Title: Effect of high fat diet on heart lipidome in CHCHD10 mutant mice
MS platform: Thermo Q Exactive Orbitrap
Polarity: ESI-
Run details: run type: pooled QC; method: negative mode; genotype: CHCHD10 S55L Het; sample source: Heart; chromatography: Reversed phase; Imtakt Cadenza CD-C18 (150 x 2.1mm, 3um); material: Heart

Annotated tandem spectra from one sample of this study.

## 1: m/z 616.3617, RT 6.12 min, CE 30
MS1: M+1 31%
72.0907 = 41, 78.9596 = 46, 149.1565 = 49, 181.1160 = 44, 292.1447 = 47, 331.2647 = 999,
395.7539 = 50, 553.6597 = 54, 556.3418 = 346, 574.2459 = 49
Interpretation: Level 3: LPC 22:4 | C30H54NO7P | [M+HCOO]-.
Peak assignments: 78.9596 = O3P- | 331.2647 = C22H35O2- | 556.3418 = C29H51NO7P- loss of C2H4O2

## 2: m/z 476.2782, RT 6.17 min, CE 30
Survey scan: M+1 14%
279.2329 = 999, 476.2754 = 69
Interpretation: [M-H]- of LPE 18:2, C23H44NO7P (rule-based lipid annotation). Double-bond position and branching are not determined.
Peak assignments: 279.2329 = C18H31O2- loss of C5H12NO5P | 476.2754 = precursor

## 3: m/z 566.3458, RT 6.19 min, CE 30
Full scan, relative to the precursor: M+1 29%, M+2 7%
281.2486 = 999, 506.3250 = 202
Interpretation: C27H53NO9P-; most likely C26H52NO7P as [M+HCOO]-. No structure assigned. Class: Glycerophospholipids.
Peak assignments: 281.2486 = C18H33O2- | 506.3250 = C25H49NO7P- loss of C2H4O2
